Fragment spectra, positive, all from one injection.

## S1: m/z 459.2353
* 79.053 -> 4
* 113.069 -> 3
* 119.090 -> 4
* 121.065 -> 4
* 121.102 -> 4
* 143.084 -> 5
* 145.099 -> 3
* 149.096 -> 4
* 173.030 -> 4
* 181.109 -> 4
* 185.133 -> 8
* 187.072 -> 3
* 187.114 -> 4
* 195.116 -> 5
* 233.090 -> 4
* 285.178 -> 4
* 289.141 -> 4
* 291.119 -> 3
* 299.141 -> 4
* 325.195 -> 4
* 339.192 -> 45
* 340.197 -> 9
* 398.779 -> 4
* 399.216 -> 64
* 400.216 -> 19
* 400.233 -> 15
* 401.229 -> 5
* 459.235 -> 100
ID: Composition C24H36NaO7+; not identified further. (p = 0.92). tR 8.1 min.
Annotated peaks: 121.065 C8H9O+ | 121.102 C9H13+ | 149.096 C10H13O+ | 185.133 C14H17+ | 289.141 C15H22NaO4+ | 291.119 C14H20NaO5+ | 339.192 C20H28NaO3+ | 401.229 C22H34NaO5+ | 459.235 C24H36NaO7+ precursor

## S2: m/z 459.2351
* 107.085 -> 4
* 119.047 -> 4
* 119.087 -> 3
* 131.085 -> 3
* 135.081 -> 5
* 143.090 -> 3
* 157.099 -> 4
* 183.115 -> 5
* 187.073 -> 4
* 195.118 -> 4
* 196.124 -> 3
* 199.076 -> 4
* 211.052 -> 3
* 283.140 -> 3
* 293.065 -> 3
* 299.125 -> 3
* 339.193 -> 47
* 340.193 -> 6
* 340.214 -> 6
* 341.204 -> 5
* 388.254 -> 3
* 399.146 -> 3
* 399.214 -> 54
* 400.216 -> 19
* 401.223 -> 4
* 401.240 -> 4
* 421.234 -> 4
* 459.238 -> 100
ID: Composition C24H36NaO7+; not identified further. (p = 0.96). tR 8.1 min.
Annotated peaks: 107.085 C8H11+ | 119.047 C6H8NaO+ | 131.085 C10H11+ | 187.073 C10H12NaO2+ | 199.076 C13H11O2+ | 299.125 C16H20NaO4+ | 339.193 C20H28NaO3+ | 399.214 C22H32NaO5+ | 459.238 C24H36NaO7+ precursor

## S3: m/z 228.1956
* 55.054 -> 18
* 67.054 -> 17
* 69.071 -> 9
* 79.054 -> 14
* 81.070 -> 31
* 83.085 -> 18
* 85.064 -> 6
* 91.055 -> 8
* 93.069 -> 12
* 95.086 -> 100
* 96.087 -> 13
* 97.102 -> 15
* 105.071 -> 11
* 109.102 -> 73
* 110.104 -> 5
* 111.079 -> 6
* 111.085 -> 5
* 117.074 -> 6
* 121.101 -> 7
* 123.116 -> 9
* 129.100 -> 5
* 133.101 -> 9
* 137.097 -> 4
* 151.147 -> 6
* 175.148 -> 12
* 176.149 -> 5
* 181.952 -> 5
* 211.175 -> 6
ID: Composition C13H26NO2+; not identified further. (p = 0.98). tR 8.2 min.
Annotated peaks: 55.054 C4H7+ | 67.054 C5H7+ | 69.071 C5H9+ | 79.054 C6H7+ | 81.070 C6H9+ | 83.085 C6H11+ | 85.064 C5H9O+ | 91.055 C7H7+ | 93.069 C7H9+ | 95.086 C7H11+ | 109.102 C8H13+ | 121.101 C9H13+ | 123.116 C9H15+ | 133.101 C10H13+ | 151.147 C11H19+ | 175.148 C13H19+

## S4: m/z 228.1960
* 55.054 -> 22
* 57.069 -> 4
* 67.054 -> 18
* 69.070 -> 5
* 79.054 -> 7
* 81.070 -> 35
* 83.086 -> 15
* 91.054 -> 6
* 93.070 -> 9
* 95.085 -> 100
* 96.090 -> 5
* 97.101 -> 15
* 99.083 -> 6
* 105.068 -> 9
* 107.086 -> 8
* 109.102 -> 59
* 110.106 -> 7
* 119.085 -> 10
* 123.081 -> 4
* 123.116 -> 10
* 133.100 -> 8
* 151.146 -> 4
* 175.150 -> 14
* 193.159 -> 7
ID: Composition C13H26NO2+; not identified further. (p = 1.00). tR 8.2 min.
Annotated peaks: 55.054 C4H7+ | 57.069 C4H9+ | 67.054 C5H7+ | 69.070 C5H9+ | 79.054 C6H7+ | 81.070 C6H9+ | 83.086 C6H11+ | 91.054 C7H7+ | 93.070 C7H9+ | 95.085 C7H11+ | 97.101 C7H13+ | 107.086 C8H11+ | 109.102 C8H13+ | 119.085 C9H11+ | 123.081 C8H11O+ | 123.116 C9H15+ | 193.159 C13H21O+

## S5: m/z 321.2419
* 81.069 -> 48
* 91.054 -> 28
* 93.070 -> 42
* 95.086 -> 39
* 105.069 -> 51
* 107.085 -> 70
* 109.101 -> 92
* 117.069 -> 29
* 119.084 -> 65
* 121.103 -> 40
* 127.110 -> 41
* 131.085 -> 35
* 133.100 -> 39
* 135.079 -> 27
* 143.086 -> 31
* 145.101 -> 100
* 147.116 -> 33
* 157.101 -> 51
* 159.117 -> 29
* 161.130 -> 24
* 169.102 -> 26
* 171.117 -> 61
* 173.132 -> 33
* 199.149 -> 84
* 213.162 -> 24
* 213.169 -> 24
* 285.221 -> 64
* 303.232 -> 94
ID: Composition C20H33O3+; not identified further. (p = 1.00). tR 8.3 min.
Annotated peaks: 81.069 C6H9+ | 91.054 C7H7+ | 93.070 C7H9+ | 95.086 C7H11+ | 107.085 C8H11+ | 109.101 C8H13+ | 131.085 C10H11+ | 143.086 C11H11+ | 145.101 C11H13+ | 147.116 C11H15+ | 157.101 C12H13+ | 159.117 C12H15+ | 171.117 C13H15+ | 173.132 C13H17+ | 285.221 C20H29O+ | 303.232 C20H31O2+

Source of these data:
Source: Dictyotales
Mass spectrometer: UHPLC-ESI-MS qTof
Preparation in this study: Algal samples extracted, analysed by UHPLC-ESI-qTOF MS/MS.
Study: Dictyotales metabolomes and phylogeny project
